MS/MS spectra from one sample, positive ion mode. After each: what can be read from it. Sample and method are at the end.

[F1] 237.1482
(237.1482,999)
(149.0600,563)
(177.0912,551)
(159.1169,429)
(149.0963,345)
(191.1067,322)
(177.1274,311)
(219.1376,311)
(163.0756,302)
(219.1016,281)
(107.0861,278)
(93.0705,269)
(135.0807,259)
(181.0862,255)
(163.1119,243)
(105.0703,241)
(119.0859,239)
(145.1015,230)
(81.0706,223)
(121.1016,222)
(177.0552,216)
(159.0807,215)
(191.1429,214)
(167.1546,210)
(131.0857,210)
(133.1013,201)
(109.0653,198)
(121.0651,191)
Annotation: The ion is C14H21O3+. Observed at 4.1 min.
Assigned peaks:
  237.1482: precursor
  219.1376: C14H19O2+
  191.1429: C13H19O+
  191.1067: C12H15O2+
  181.0862: C10H13O3+
  177.1274: C12H17O+
  177.0912: C11H13O2+
  163.1119: C11H15O+
  163.0756: C10H11O2+
  159.1169: C12H15+
  159.0807: C11H11O+
  149.0963: C10H13O+
  149.0600: C9H9O2+
  145.1015: C11H13+
  135.0807: C9H11O+
  133.1013: C10H13+
  131.0857: C10H11+
  121.1016: C9H13+
  121.0651: C8H9O+
  119.0859: C9H11+
  109.0653: C7H9O+
  107.0861: C8H11+
  105.0703: C8H9+
  93.0705: C7H9+
  81.0706: C6H9+

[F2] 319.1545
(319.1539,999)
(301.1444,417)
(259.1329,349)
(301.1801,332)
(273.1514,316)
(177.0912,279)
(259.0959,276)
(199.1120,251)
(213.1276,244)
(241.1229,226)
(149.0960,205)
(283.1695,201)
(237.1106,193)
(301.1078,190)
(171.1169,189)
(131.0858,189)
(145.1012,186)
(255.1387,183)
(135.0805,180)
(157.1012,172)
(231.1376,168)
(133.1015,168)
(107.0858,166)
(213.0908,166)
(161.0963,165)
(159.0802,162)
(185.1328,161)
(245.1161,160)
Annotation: The ion is C18H23O5+. Observed at 4.1 min.
Assigned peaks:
  319.1539: precursor
  301.1444: C18H21O4+
  273.1514: C17H21O3+
  259.1329: C16H19O3+
  259.0959: C15H15O4+
  255.1387: C17H19O2+
  241.1229: C16H17O2+
  231.1376: C15H19O2+
  213.1276: C15H17O+
  213.0908: C14H13O2+
  199.1120: C14H15O+
  185.1328: C14H17+
  177.0912: C11H13O2+
  171.1169: C13H15+
  161.0963: C11H13O+
  159.0802: C11H11O+
  157.1012: C12H13+
  149.0960: C10H13O+
  145.1012: C11H13+
  135.0805: C9H11O+
  133.1015: C10H13+
  131.0858: C10H11+
  107.0858: C8H11+

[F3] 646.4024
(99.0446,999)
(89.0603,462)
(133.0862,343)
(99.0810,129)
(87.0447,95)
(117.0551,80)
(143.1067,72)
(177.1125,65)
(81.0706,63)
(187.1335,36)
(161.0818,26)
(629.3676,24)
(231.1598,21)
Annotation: Ion C29H60NO14+, likely [M+NH4]+ of C29H56O14; structure open. Class: Carboxylic acids and derivatives. Observed at 4.1 min.
Assigned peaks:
  177.1125: C8H17O4+
  143.1067: C8H15O2+
  133.0862: C6H13O3+
  117.0551: C5H9O3+
  99.0810: C6H11O+
  99.0446: C5H7O2+
  89.0603: C4H9O2+
  87.0447: C4H7O2+
  81.0706: C6H9+
Chance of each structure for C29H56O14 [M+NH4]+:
  C#CCOCCOCCOCCOCCOCCOCCOCCOCCOCCOCCOCCOCCOCCO 0.21
  other 0.79

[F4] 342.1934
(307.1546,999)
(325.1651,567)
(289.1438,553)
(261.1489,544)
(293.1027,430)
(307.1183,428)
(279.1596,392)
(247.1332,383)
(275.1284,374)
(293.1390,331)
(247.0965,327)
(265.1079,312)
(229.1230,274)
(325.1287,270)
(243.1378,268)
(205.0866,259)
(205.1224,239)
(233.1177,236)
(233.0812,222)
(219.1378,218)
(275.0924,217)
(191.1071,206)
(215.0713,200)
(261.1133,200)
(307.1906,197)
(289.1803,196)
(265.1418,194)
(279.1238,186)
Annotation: Ion C17H28NO6+, likely [M+NH4]+ of C17H24O6; structure open. Observed at 4.1 min.
Assigned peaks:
  325.1651: C17H25O6+
  307.1546: C17H23O5+
  293.1390: C16H21O5+
  289.1438: C17H21O4+
  279.1596: C16H23O4+
  279.1238: C15H19O5+
  275.1284: C16H19O4+
  265.1079: C14H17O5+
  261.1489: C16H21O3+
  261.1133: C15H17O4+
  247.1332: C15H19O3+
  247.0965: C14H15O4+
  243.1378: C16H19O2+
  233.1177: C14H17O3+
  229.1230: C15H17O2+
  219.1378: C14H19O2+
  205.1224: C13H17O2+
  191.1071: C12H15O2+

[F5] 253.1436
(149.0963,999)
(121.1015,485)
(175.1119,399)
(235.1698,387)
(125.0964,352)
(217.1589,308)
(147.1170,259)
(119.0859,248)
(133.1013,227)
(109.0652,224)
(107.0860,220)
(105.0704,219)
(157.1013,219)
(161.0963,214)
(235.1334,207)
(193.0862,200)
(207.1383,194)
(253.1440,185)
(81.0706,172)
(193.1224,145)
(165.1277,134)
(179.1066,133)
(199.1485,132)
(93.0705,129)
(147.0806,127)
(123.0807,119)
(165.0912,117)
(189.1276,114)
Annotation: The ion is C14H21O4+. Observed at 4.1 min.
Assigned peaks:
  253.1440: precursor
  235.1334: C14H19O3+
  207.1383: C13H19O2+
  193.1224: C12H17O2+
  193.0862: C11H13O3+
  189.1276: C13H17O+
  179.1066: C11H15O2+
  175.1119: C12H15O+
  165.1277: C11H17O+
  165.0912: C10H13O2+
  161.0963: C11H13O+
  157.1013: C12H13+
  149.0963: C10H13O+
  147.1170: C11H15+
  147.0806: C10H11O+
  133.1013: C10H13+
  125.0964: C8H13O+
  123.0807: C8H11O+
  121.1015: C9H13+
  119.0859: C9H11+
  109.0652: C7H9O+
  107.0860: C8H11+
  105.0704: C8H9+
  93.0705: C7H9+
  81.0706: C6H9+

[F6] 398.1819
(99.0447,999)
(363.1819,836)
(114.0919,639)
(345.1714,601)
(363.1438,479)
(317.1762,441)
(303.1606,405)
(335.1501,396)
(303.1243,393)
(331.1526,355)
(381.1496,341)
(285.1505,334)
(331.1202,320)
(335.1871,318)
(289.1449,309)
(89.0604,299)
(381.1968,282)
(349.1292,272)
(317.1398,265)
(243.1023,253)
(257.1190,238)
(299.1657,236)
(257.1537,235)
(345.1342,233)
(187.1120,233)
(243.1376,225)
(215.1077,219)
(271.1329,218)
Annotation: The ion is C19H28NO8+. Observed at 4.2 min.
Assigned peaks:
  363.1438: C19H23O7+
  349.1292: C18H21O7+
  345.1342: C19H21O6+
  335.1501: C18H23O6+
  331.1202: C18H19O6+
  317.1398: C18H21O5+
  303.1606: C18H23O4+
  303.1243: C17H19O5+
  289.1449: C17H21O4+
  285.1505: C18H21O3+
  271.1329: C17H19O3+
  257.1537: C17H21O2+
  257.1190: C16H17O3+
  243.1376: C16H19O2+
  215.1077: C14H15O2+
  187.1120: C13H15O+
  99.0447: C5H7O2+
  89.0604: C4H9O2+

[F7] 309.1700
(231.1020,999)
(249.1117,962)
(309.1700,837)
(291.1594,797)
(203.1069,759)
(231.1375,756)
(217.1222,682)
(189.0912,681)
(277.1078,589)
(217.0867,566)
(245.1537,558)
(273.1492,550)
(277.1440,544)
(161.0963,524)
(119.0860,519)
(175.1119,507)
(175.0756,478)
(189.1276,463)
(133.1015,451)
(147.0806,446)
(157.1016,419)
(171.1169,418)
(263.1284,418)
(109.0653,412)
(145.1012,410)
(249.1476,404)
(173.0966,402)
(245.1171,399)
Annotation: The ion is C17H25O5+. Observed at 4.2 min.
Assigned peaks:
  309.1700: precursor
  291.1594: C17H23O4+
  277.1440: C16H21O4+
  273.1492: C17H21O3+
  263.1284: C15H19O4+
  249.1117: C14H17O4+
  245.1537: C16H21O2+
  245.1171: C15H17O3+
  231.1375: C15H19O2+
  231.1020: C14H15O3+
  217.1222: C14H17O2+
  203.1069: C13H15O2+
  189.1276: C13H17O+
  189.0912: C12H13O2+
  175.1119: C12H15O+
  175.0756: C11H11O2+
  173.0966: C12H13O+
  171.1169: C13H15+
  161.0963: C11H13O+
  157.1016: C12H13+
  147.0806: C10H11O+
  145.1012: C11H13+
  133.1015: C10H13+
  119.0860: C9H11+
  109.0653: C7H9O+

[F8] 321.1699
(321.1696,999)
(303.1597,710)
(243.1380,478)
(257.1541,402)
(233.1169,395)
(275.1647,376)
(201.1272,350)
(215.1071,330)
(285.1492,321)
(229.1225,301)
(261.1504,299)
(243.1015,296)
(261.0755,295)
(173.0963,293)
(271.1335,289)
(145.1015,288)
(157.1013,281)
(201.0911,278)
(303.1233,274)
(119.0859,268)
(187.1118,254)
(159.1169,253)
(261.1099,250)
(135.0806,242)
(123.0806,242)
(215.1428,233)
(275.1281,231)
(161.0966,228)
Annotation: Ion C18H25O5+, likely [M+H]+ of C18H24O5; structure open. Observed at 4.2 min.
Assigned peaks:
  321.1696: precursor
  303.1597: C18H23O4+
  285.1492: C18H21O3+
  275.1647: C17H23O3+
  275.1281: C16H19O4+
  271.1335: C17H19O3+
  261.1504: C16H21O3+
  257.1541: C17H21O2+
  243.1380: C16H19O2+
  243.1015: C15H15O3+
  233.1169: C14H17O3+
  229.1225: C15H17O2+
  215.1428: C15H19O+
  215.1071: C14H15O2+
  201.1272: C14H17O+
  201.0911: C13H13O2+
  187.1118: C13H15O+
  173.0963: C12H13O+
  161.0966: C11H13O+
  159.1169: C12H15+
  157.1013: C12H13+
  145.1015: C11H13+
  135.0806: C9H11O+
  123.0806: C8H11O+
  119.0859: C9H11+

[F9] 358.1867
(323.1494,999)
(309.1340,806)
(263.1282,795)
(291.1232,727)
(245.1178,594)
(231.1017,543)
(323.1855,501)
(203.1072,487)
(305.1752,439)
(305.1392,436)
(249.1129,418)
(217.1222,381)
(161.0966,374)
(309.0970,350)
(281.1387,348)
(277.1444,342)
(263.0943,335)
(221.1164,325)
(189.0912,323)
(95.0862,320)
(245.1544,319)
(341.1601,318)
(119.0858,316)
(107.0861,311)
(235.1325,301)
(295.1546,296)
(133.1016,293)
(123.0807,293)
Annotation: Ion C17H28NO7+, likely [M+NH4]+ of C17H24O7; structure open. Observed at 4.2 min.
Assigned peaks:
  341.1601: C17H25O7+
  323.1494: C17H23O6+
  309.1340: C16H21O6+
  305.1392: C17H21O5+
  295.1546: C16H23O5+
  291.1232: C16H19O5+
  281.1387: C15H21O5+
  277.1444: C16H21O4+
  263.1282: C15H19O4+
  263.0943: C14H15O5+
  249.1129: C14H17O4+
  245.1544: C16H21O2+
  245.1178: C15H17O3+
  235.1325: C14H19O3+
  231.1017: C14H15O3+
  217.1222: C14H17O2+
  189.0912: C12H13O2+
  161.0966: C11H13O+
  133.1016: C10H13+
  123.0807: C8H11O+
  119.0858: C9H11+
  107.0861: C8H11+
  95.0862: C7H11+

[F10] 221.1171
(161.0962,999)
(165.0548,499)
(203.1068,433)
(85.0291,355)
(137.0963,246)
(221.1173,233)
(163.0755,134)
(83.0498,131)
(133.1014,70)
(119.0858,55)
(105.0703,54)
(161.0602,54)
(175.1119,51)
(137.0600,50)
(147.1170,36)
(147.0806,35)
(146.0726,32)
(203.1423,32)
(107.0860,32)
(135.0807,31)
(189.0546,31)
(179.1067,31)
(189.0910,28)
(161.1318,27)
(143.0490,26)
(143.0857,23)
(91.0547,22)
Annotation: The ion is C13H17O3+. Possibly an in-source product of F9. Observed at 4.2 min.
Assigned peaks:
  221.1173: precursor
  203.1068: C13H15O2+
  175.1119: C12H15O+
  165.0548: C9H9O3+
  163.0755: C10H11O2+
  161.0962: C11H13O+
  161.0602: C10H9O2+
  137.0963: C9H13O+
  137.0600: C8H9O2+
  133.1014: C10H13+
  119.0858: C9H11+
  105.0703: C8H9+
  85.0291: C4H5O2+
  83.0498: C5H7O+

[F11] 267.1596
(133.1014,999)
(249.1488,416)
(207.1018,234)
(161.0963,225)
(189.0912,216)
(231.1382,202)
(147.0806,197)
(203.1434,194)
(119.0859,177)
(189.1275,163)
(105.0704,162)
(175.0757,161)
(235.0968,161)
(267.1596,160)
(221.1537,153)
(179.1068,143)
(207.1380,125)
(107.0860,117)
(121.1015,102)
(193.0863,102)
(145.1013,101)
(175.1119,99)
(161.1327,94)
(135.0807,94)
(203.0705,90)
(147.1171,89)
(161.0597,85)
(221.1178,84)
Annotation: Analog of Damsin (C=C1C(=O)OC2C1CCC(C)C1CCC(=O)C12C); mass difference +18.0106, +H2O. Ion formula C15H23O4+. Treat the relationship as a lead only. Observed at 4.2 min.
Assigned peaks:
  267.1596: precursor
  249.1488: C15H21O3+
  231.1382: C15H19O2+
  221.1537: C14H21O2+
  207.1380: C13H19O2+
  207.1018: C12H15O3+
  203.1434: C14H19O+
  193.0863: C11H13O3+
  189.1275: C13H17O+
  189.0912: C12H13O2+
  179.1068: C11H15O2+
  175.1119: C12H15O+
  161.1327: C12H17+
  161.0963: C11H13O+
  147.1171: C11H15+
  147.0806: C10H11O+
  145.1013: C11H13+
  135.0807: C9H11O+
  133.1014: C10H13+
  121.1015: C9H13+
  119.0859: C9H11+
  107.0860: C8H11+
  105.0704: C8H9+

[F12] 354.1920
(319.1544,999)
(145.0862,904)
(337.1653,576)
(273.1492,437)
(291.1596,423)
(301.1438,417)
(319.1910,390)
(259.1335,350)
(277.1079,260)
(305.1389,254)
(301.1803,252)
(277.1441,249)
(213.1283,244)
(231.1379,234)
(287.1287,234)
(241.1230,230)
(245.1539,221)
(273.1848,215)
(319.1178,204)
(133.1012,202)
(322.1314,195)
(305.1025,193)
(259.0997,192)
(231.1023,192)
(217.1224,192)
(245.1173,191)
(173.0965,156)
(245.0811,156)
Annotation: Ion C18H28NO6+, likely [M+NH4]+ of C18H24O6; structure open. Observed at 4.3 min.
Assigned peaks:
  337.1653: C18H25O6+
  319.1544: C18H23O5+
  305.1389: C17H21O5+
  301.1438: C18H21O4+
  291.1596: C17H23O4+
  287.1287: C17H19O4+
  277.1441: C16H21O4+
  277.1079: C15H17O5+
  273.1492: C17H21O3+
  259.1335: C16H19O3+
  245.1539: C16H21O2+
  245.1173: C15H17O3+
  241.1230: C16H17O2+
  231.1379: C15H19O2+
  217.1224: C14H17O2+
  213.1283: C15H17O+
  173.0965: C12H13O+
  145.0862: C7H13O3+
  133.1012: C10H13+

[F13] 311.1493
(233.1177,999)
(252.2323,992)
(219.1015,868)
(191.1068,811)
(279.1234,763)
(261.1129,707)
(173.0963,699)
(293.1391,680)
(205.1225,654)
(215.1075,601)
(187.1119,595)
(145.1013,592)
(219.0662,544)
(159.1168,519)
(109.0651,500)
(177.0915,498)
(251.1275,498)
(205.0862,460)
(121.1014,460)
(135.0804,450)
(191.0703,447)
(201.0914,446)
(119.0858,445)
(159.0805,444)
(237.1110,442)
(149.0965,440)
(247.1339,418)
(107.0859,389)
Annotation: Ion C16H23O6+, likely [M+H]+ of C16H22O6; structure open. Observed at 4.3 min.
Assigned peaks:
  293.1391: C16H21O5+
  279.1234: C15H19O5+
  261.1129: C15H17O4+
  251.1275: C14H19O4+
  247.1339: C15H19O3+
  233.1177: C14H17O3+
  219.1015: C13H15O3+
  215.1075: C14H15O2+
  205.1225: C13H17O2+
  205.0862: C12H13O3+
  201.0914: C13H13O2+
  191.1068: C12H15O2+
  191.0703: C11H11O3+
  187.1119: C13H15O+
  177.0915: C11H13O2+
  173.0963: C12H13O+
  159.1168: C12H15+
  159.0805: C11H11O+
  149.0965: C10H13O+
  145.1013: C11H13+
  135.0804: C9H11O+
  121.1014: C9H13+
  119.0858: C9H11+
  109.0651: C7H9O+
  107.0859: C8H11+

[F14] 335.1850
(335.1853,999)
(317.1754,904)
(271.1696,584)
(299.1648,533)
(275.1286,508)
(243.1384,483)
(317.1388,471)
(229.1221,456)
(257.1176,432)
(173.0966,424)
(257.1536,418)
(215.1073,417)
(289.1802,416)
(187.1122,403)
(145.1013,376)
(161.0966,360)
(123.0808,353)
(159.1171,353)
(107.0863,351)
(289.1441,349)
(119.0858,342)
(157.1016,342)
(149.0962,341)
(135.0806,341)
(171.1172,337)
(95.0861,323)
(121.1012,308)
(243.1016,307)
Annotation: The ion is C19H27O5+. Observed at 4.3 min.
Assigned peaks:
  335.1853: precursor
  317.1754: C19H25O4+
  299.1648: C19H23O3+
  289.1802: C18H25O3+
  289.1441: C17H21O4+
  275.1286: C16H19O4+
  271.1696: C18H23O2+
  257.1536: C17H21O2+
  257.1176: C16H17O3+
  243.1384: C16H19O2+
  229.1221: C15H17O2+
  215.1073: C14H15O2+
  187.1122: C13H15O+
  173.0966: C12H13O+
  171.1172: C13H15+
  161.0966: C11H13O+
  159.1171: C12H15+
  157.1016: C12H13+
  149.0962: C10H13O+
  145.1013: C11H13+
  135.0806: C9H11O+
  123.0808: C8H11O+
  121.1012: C9H13+
  119.0858: C9H11+
  107.0863: C8H11+
  95.0861: C7H11+

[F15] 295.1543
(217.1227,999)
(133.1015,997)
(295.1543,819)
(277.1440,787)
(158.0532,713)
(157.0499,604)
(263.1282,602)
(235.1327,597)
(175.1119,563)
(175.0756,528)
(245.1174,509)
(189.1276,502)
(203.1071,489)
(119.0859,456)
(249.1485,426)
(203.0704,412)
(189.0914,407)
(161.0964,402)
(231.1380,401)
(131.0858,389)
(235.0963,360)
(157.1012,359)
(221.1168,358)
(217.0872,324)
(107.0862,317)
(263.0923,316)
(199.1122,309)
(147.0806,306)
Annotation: The ion is C16H23O5+. Observed at 4.3 min.
Assigned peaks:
  295.1543: precursor
  277.1440: C16H21O4+
  263.1282: C15H19O4+
  249.1485: C15H21O3+
  245.1174: C15H17O3+
  235.1327: C14H19O3+
  235.0963: C13H15O4+
  231.1380: C15H19O2+
  221.1168: C13H17O3+
  217.1227: C14H17O2+
  217.0872: C13H13O3+
  203.1071: C13H15O2+
  199.1122: C14H15O+
  189.1276: C13H17O+
  189.0914: C12H13O2+
  175.1119: C12H15O+
  175.0756: C11H11O2+
  161.0964: C11H13O+
  157.1012: C12H13+
  157.0499: C7H9O4+
  147.0806: C10H11O+
  133.1015: C10H13+
  131.0858: C10H11+
  119.0859: C9H11+
  107.0862: C8H11+

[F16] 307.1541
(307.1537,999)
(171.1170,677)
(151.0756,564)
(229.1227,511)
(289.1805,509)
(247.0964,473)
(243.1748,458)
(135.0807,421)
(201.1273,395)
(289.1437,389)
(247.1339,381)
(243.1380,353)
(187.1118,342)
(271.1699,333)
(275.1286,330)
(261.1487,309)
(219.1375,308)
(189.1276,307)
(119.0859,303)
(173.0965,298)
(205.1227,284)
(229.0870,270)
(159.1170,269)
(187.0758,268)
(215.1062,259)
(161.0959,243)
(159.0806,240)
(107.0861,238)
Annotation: The ion is C17H23O5+. Observed at 4.3 min.
Assigned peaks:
  307.1537: precursor
  289.1437: C17H21O4+
  275.1286: C16H19O4+
  261.1487: C16H21O3+
  247.1339: C15H19O3+
  247.0964: C14H15O4+
  243.1380: C16H19O2+
  229.1227: C15H17O2+
  229.0870: C14H13O3+
  219.1375: C14H19O2+
  215.1062: C14H15O2+
  205.1227: C13H17O2+
  201.1273: C14H17O+
  189.1276: C13H17O+
  187.1118: C13H15O+
  187.0758: C12H11O2+
  173.0965: C12H13O+
  171.1170: C13H15+
  161.0959: C11H13O+
  159.1170: C12H15+
  159.0806: C11H11O+
  151.0756: C9H11O2+
  135.0807: C9H11O+
  119.0859: C9H11+
  107.0861: C8H11+

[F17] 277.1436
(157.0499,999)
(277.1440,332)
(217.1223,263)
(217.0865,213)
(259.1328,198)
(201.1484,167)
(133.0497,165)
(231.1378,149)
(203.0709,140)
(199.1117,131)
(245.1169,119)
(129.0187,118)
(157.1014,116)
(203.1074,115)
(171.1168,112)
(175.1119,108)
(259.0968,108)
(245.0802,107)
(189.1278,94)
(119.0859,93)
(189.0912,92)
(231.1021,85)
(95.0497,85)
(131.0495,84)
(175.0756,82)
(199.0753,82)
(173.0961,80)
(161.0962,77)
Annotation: The ion is C16H21O4+. Possibly an in-source product of F15. Observed at 4.3 min.
Assigned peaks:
  277.1440: precursor
  259.1328: C16H19O3+
  245.1169: C15H17O3+
  231.1378: C15H19O2+
  231.1021: C14H15O3+
  217.1223: C14H17O2+
  217.0865: C13H13O3+
  203.1074: C13H15O2+
  203.0709: C12H11O3+
  199.1117: C14H15O+
  199.0753: C13H11O2+
  189.1278: C13H17O+
  189.0912: C12H13O2+
  175.1119: C12H15O+
  175.0756: C11H11O2+
  173.0961: C12H13O+
  171.1168: C13H15+
  161.0962: C11H13O+
  157.1014: C12H13+
  157.0499: C7H9O4+
  133.0497: C5H9O4+
  131.0495: C9H7O+
  129.0187: C5H5O4+
  119.0859: C9H11+
  95.0497: C6H7O+

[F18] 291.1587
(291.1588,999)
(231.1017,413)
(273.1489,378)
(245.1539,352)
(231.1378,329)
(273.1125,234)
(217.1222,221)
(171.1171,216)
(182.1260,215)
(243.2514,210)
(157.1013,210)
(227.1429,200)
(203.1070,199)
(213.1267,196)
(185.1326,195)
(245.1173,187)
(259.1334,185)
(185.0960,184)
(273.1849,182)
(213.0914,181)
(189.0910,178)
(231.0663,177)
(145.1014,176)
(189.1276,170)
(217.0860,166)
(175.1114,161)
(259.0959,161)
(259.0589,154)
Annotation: The ion is C17H23O4+. Observed at 4.4 min.
Assigned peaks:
  291.1588: precursor
  273.1489: C17H21O3+
  259.1334: C16H19O3+
  245.1539: C16H21O2+
  245.1173: C15H17O3+
  231.1378: C15H19O2+
  231.1017: C14H15O3+
  227.1429: C16H19O+
  217.1222: C14H17O2+
  217.0860: C13H13O3+
  213.0914: C14H13O2+
  203.1070: C13H15O2+
  189.1276: C13H17O+
  189.0910: C12H13O2+
  185.1326: C14H17+
  185.0960: C13H13O+
  175.1114: C12H15O+
  171.1171: C13H15+
  157.1013: C12H13+
  145.1014: C11H13+

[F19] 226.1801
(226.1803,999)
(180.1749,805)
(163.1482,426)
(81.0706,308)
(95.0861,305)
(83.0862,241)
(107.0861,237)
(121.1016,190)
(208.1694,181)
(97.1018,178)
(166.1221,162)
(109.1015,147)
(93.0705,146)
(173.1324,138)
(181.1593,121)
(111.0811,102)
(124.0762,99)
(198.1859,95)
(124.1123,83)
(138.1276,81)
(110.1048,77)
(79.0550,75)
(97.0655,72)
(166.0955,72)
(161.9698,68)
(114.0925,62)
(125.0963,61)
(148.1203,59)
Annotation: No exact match. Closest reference: Brassylic acid, O=C(O)CCCCCCCCCCCC(=O)O ([M+H-H2O]+ 227.1642), shifted by -0.9840 (+HN -O). That gives C13H24NO2+. The link is tentative. Observed at 4.4 min.
Assigned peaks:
  226.1803: precursor
  208.1694: C13H22NO+
  181.1593: C12H21O+
  180.1749: C12H22N+
  173.1324: C13H17+
  163.1482: C12H19+
  138.1276: C9H16N+
  125.0963: C8H13O+
  124.1123: C8H14N+
  121.1016: C9H13+
  114.0925: C6H12NO+
  111.0811: C7H11O+
  109.1015: C8H13+
  107.0861: C8H11+
  97.1018: C7H13+
  97.0655: C6H9O+
  95.0861: C7H11+
  93.0705: C7H9+
  83.0862: C6H11+
  81.0706: C6H9+
  79.0550: C6H7+

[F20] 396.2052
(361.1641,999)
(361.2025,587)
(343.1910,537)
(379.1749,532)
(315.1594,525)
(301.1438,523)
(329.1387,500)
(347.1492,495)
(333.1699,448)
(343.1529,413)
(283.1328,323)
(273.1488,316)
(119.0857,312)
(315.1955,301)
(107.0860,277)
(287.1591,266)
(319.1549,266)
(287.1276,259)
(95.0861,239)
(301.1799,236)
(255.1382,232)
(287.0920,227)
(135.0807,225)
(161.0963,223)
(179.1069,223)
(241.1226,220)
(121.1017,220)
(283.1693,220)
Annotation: Ion C20H30NO7+, likely [M+NH4]+ of C20H26O7; structure open. Observed at 4.4 min.
Assigned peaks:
  379.1749: C20H27O7+
  361.1641: C20H25O6+
  347.1492: C19H23O6+
  333.1699: C19H25O5+
  329.1387: C19H21O5+
  319.1549: C18H23O5+
  315.1594: C19H23O4+
  301.1799: C19H25O3+
  301.1438: C18H21O4+
  287.1276: C17H19O4+
  283.1693: C19H23O2+
  283.1328: C18H19O3+
  273.1488: C17H21O3+
  255.1382: C17H19O2+
  179.1069: C11H15O2+
  161.0963: C11H13O+
  135.0807: C9H11O+
  121.1017: C9H13+
  119.0857: C9H11+
  107.0860: C8H11+
  95.0861: C7H11+

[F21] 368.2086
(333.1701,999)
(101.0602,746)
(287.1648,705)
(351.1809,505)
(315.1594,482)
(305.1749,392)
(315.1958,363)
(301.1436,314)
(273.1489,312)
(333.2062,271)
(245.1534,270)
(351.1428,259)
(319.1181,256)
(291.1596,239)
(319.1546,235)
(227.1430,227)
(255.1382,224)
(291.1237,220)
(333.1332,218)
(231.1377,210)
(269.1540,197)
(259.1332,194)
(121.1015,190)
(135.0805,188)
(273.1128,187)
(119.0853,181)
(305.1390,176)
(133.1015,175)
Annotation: Ion C19H30NO6+, likely [M+NH4]+ of C19H26O6; structure open. Observed at 4.4 min.
Assigned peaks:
  351.1809: C19H27O6+
  333.1701: C19H25O5+
  319.1546: C18H23O5+
  315.1594: C19H23O4+
  305.1749: C18H25O4+
  305.1390: C17H21O5+
  301.1436: C18H21O4+
  291.1596: C17H23O4+
  291.1237: C16H19O5+
  287.1648: C18H23O3+
  273.1489: C17H21O3+
  273.1128: C16H17O4+
  269.1540: C18H21O2+
  259.1332: C16H19O3+
  255.1382: C17H19O2+
  245.1534: C16H21O2+
  231.1377: C15H19O2+
  227.1430: C16H19O+
  135.0805: C9H11O+
  133.1015: C10H13+
  121.1015: C9H13+
  119.0853: C9H11+
  101.0602: C5H9O2+

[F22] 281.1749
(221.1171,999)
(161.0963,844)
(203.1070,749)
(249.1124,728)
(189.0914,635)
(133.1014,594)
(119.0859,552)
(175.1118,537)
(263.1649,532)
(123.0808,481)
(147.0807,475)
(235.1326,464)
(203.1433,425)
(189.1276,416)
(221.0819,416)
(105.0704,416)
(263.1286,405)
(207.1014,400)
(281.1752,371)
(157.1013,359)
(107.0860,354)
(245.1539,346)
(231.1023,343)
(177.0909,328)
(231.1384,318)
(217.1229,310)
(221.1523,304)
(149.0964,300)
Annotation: The ion is C16H25O4+. Observed at 4.4 min.
Assigned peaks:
  281.1752: precursor
  263.1649: C16H23O3+
  245.1539: C16H21O2+
  235.1326: C14H19O3+
  231.1384: C15H19O2+
  221.1171: C13H17O3+
  217.1229: C14H17O2+
  207.1014: C12H15O3+
  203.1433: C14H19O+
  203.1070: C13H15O2+
  189.1276: C13H17O+
  177.0909: C11H13O2+
  175.1118: C12H15O+
  161.0963: C11H13O+
  149.0964: C10H13O+
  147.0807: C10H11O+
  133.1014: C10H13+
  123.0808: C8H11O+
  119.0859: C9H11+
  107.0860: C8H11+
  105.0704: C8H9+

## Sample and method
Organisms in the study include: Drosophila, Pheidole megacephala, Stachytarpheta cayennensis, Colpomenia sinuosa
Instrument: Q Exactive
Latitude and longitude as deposited: 21.64 N, 158.06 W
Method: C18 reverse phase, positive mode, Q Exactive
Extract: methanol (100%)
Material: seawater dissolved organic matter
Title: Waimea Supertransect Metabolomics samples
